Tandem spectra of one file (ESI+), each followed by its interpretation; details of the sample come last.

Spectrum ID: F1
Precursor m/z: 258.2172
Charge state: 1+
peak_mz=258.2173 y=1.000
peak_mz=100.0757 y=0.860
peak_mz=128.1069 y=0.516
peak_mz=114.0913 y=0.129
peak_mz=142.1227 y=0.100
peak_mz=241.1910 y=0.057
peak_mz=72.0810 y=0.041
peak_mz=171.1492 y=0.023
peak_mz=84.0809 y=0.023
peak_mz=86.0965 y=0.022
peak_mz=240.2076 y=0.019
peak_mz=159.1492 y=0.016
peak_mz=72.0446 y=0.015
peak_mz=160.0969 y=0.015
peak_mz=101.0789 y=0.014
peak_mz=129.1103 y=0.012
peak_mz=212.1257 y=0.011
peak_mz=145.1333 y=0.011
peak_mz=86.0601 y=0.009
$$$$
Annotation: Likely formula C13H27N3O2 ([M+H]+, ion C13H28N3O2+). RT = 34 s.
Fragment ions: m/z 258.2173 C13H28N3O2+ precursor; m/z 241.1910 C13H25N2O2+ (loss of NH3); m/z 142.1227 C8H16NO+; m/z 128.1069 C7H14NO+; m/z 114.0913 C6H12NO+; m/z 100.0757 C5H10NO+; m/z 72.0810 C4H10N+
Structure candidates for C13H27N3O2 [M+H]+, most likely first: CCCC(=O)NCCCCNCCCNC(C)=O (in silico) 0.12; CCCC(=O)NCCCNCCCCNC(C)=O (in silico) 0.07; something else 0.81

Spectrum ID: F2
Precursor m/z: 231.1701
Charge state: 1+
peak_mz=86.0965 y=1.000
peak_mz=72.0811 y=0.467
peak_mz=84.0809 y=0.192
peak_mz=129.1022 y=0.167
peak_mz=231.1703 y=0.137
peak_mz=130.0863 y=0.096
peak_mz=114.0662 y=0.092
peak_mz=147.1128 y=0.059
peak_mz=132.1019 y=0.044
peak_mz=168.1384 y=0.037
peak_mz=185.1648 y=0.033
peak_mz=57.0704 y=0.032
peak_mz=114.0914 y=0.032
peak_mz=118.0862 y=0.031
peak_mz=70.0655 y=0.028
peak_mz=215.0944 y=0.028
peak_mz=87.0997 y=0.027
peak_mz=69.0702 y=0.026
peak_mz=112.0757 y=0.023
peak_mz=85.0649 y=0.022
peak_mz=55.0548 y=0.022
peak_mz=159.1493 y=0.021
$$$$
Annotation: Likely formula C11H22N2O3 ([M+H]+, ion C11H23N2O3+). Class: Carboxylic acids and derivatives. RT = 35 s.
Fragment ions: m/z 231.1703 C11H23N2O3+ precursor; m/z 147.1128 C6H15N2O2+ (loss of C5H8O); m/z 132.1019 C6H14NO2+ (loss of C5H9NO); m/z 130.0863 C6H12NO2+; m/z 129.1022 C6H13N2O+; m/z 86.0965 C5H12N+; m/z 84.0809 C5H10N+; m/z 72.0811 C4H10N+

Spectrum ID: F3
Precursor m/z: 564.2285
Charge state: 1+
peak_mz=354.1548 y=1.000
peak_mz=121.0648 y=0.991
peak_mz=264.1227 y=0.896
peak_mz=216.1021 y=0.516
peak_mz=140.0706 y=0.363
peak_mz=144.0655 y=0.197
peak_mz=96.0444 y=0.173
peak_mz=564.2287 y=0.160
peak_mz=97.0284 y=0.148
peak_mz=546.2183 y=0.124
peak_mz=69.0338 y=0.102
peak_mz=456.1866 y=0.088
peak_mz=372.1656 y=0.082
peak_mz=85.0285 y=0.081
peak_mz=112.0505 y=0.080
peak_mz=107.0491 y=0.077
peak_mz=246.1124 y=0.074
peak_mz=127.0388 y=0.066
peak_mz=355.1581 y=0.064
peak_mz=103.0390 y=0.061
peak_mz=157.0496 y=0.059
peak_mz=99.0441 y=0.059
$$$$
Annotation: Ion formula probably C24H38NO14+. RT = 36 s.
Fragment ions: m/z 564.2287 C24H38NO14+ precursor; m/z 546.2183 C24H36NO13+ (loss of H2O); m/z 456.1866 C21H30NO10+; m/z 372.1656 C17H26NO8+; m/z 354.1548 C17H24NO7+; m/z 264.1227 C14H18NO4+; m/z 246.1124 C14H16NO3+; m/z 216.1021 C13H14NO2+; m/z 157.0496 C7H9O4+; m/z 127.0388 C6H7O3+; m/z 121.0648 C8H9O+; m/z 107.0491 C7H7O+; m/z 103.0390 C4H7O3+; m/z 99.0441 C5H7O2+; m/z 97.0284 C5H5O2+; m/z 85.0285 C4H5O2+; m/z 69.0338 C4H5O+

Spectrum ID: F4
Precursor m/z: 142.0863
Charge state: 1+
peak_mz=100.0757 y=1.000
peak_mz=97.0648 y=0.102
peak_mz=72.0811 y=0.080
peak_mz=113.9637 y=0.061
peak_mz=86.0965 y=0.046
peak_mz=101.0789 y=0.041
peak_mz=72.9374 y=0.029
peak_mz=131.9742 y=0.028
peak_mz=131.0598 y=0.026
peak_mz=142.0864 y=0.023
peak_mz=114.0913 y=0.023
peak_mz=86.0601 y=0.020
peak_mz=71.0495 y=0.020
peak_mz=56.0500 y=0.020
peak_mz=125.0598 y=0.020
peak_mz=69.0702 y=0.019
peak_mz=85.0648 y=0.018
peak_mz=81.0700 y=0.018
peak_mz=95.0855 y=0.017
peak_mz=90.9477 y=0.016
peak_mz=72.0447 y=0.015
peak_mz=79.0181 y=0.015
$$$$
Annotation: Composition C7H12NO2+; not identified further. RT = 37 s.
Fragment ions: m/z 142.0864 C7H12NO2+ precursor; m/z 100.0757 C5H10NO+ (loss of C2H2O); m/z 97.0648 C6H9O+ (loss of CH3NO); m/z 86.0965 C5H12N+ (loss of C2O2); m/z 72.0811 C4H10N+ (loss of C3H2O2)
Structure candidates for C7H13NO3 [M+H-H2O]+, most likely first: C2:0 N-Acyl 5-aminovaleric acid, CC(=O)NCCCCC(=O)O 0.35; something else 0.65

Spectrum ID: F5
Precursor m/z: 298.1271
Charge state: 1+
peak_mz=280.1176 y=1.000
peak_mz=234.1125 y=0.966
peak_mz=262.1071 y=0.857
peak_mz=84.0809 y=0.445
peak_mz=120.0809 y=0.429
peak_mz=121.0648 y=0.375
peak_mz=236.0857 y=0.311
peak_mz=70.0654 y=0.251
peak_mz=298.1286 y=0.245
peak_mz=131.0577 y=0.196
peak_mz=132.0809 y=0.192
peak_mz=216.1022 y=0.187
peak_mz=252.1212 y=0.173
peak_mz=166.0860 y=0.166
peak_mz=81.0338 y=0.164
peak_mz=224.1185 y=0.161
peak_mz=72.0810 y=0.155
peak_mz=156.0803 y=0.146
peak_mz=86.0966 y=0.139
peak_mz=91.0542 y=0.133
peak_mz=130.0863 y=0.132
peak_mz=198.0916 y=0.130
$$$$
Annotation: Likely formula C14H19NO6 ([M+H]+, ion C14H20NO6+). RT = 37 s.
Fragment ions: m/z 298.1286 C14H20NO6+ precursor; m/z 280.1176 C14H18NO5+ (loss of H2O); m/z 262.1071 C14H16NO4+ (loss of 2 H2O); m/z 234.1125 C13H16NO3+ (loss of CH2O2 + H2O); m/z 216.1022 C13H14NO2+ (loss of CH6O4); m/z 198.0916 C13H12NO+; m/z 166.0860 C9H12NO2+; m/z 156.0803 C11H10N+; m/z 132.0809 C9H10N+; m/z 130.0863 C6H12NO2+; m/z 121.0648 C8H9O+; m/z 120.0809 C8H10N+; m/z 91.0542 C7H7+; m/z 86.0966 C5H12N+; m/z 84.0809 C5H10N+; m/z 81.0338 C5H5O+; m/z 72.0810 C4H10N+; m/z 70.0654 C4H8N+
Structure candidates for C14H19NO6 [M+H]+, most likely first: O=C(O)C(Cc1ccccc1)NCC1(O)OCC(O)C1O 0.25; O=C(O)C(Cc1ccccc1)NCC(=O)C(O)C(O)CO 0.09; something else 0.66

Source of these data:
Organism: Homo sapiens
Instrument: Q Exactive
Sample metadata: method: C18 positive ESI, Q Exactive; extract: ethanol-water (9:1); clinical group: healthy; material: feces
Dataset: Amerindians UrbanizationGradient
